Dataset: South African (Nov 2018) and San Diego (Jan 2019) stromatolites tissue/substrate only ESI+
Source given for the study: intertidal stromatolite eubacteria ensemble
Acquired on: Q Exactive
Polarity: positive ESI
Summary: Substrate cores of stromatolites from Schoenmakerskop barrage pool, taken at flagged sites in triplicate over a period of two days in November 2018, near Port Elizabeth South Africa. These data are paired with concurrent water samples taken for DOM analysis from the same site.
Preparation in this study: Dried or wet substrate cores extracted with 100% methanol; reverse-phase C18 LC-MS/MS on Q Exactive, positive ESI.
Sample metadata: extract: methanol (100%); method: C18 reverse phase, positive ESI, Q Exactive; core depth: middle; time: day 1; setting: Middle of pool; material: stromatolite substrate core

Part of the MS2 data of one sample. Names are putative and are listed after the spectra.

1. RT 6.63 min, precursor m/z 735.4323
86.0964 15 C5H12N+
105.0697 6 C8H9+
120.0807 100 C8H10N+
188.1432 53 C13H18N+
216.1385 6 C14H18NO+
220.0966 4 C12H14NO3+
228.1958 10 C13H26NO2+
234.1490 6 C14H20NO2+
288.1603 9 C17H22NO3+
305.1857 25 C17H25N2O3+
333.1795 5 C18H25N2O4+
358.2385 7 C22H32NO3+
373.2477 15 C22H33N2O3+
375.2641 13 C22H35N2O3+
401.2419 9 C23H33N2O4+
471.3213 6 C28H43N2O4+
707.4369 21 C40H59N4O7+
2. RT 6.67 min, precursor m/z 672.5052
102.0550 5 C4H8NO2+
117.0785 6
144.1015 7 C7H14NO2+
160.0971 7 C7H14NO3+
162.1127 13 C7H16NO3+
200.1281 5 C10H18NO3+
218.1389 9 C10H20NO4+
236.1493 12 C10H22NO5+
260.1486 19 C12H22NO5+
272.1489 4 C13H22NO5+
274.1652 5 C13H24NO5+
278.1595 7 C12H24NO6+
290.1594 11 C13H24NO6+
332.1718 10
344.2434 6 C18H34NO5+
374.2180 4 C18H32NO7+
408.2592 4 C19H38NO8+
416.2634 9 C21H38NO7+
470.3106 7 C25H44NO7+
482.3836 5 C28H52NO5+
484.3266 4 C26H46NO7+
500.3927 4 C28H54NO6+
541.3972 7 C30H55NO7+•
554.4038 18 C31H56NO7+
582.4354 4 C33H60NO7+
610.4719 3
654.4944 3 C37H68NO8+
672.5055 100 C37H70NO9+ (precursor)
3. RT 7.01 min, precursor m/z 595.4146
81.0700 26 C6H9+
91.0542 18
93.0698 41 C7H9+
105.0699 63 C8H9+
107.0856 47 C8H11+
109.1012 36 C8H13+
119.0855 100 C9H11+
121.1011 36 C9H13+
131.0856 29 C10H11+
133.1013 68 C10H13+
135.1168 56 C10H15+
143.0854 35 C11H11+
145.1013 98 C11H13+
147.1167 43 C11H15+
157.1012 62 C12H13+
159.1170 29 C12H15+
161.1320 40 C12H17+
169.1012 29 C13H13+
171.1168 40 C13H15+
173.1326 24 C13H17+
181.1009 18 C14H13+
183.1163 22 C14H15+
195.1167 36 C15H15+
197.1320 41 C15H17+
207.1173 21 C16H15+
209.1325 41 C16H17+
211.1479 19 C16H19+
221.1322 21 C17H17+
4. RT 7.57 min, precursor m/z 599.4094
81.0701 13 C6H9+
91.0542 10 C7H7+
93.0698 20 C7H9+
95.0854 16 C7H11+
105.0699 24 C8H9+
107.0855 40 C8H11+
109.1011 38 C8H13+
119.0854 62 C9H11+
121.1011 20 C9H13+
131.0856 16 C10H11+
133.1009 29 C10H13+
135.0804 15 C9H11O+
135.1169 17 C10H15+
143.0853 15 C11H11+
145.1011 32 C11H13+
147.1167 100 C11H15+
157.1013 27 C12H13+
159.1166 24 C12H15+
161.1324 12 C12H17+
169.1011 11 C13H13+
171.1167 17 C13H15+
173.1324 39 C13H17+
183.1169 11 C14H15+
185.1320 16 C14H17+
197.1319 18 C15H17+
199.1480 11 C15H19+
201.1270 11 C14H17O+
209.1319 15 C16H17+
5. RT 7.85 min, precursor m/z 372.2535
83.0857 10 C6H11+
97.1014 10 C7H13+
121.1014 6 C9H13+
136.0755 15 C8H10NO+
164.0706 100 C9H10NO2+
209.1898 16 C14H25O+

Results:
1 (735.4323): Ion C41H59N4O8+, likely [M+H]+ of C41H58N4O8; structure open. Class: Peptidomimetics.
2 (672.5052): Level 4: C37H69NO9 | [M+H]+.
3 (595.4146): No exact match. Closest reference: Astaxanthin, CC(C=CC=C(C)C=CC1C(C)C(=O)C(=O)CC1(C)C)=CC=CC=C(C)C=CC=C(C)C=CC1C(C)C(=O)C(=O)CC1(C)C ([M+H]+ 597.3938), shifted by -1.9793 (+CH2 -O). That gives C41H54O3 ([M+H]+). The link is tentative.
4 (599.4094): Composition C40H55O4+; not identified further. Class: Prenol lipids.
5 (372.2535): Ion C23H34NO3+, likely [M+H]+ of C23H33NO3; structure open.
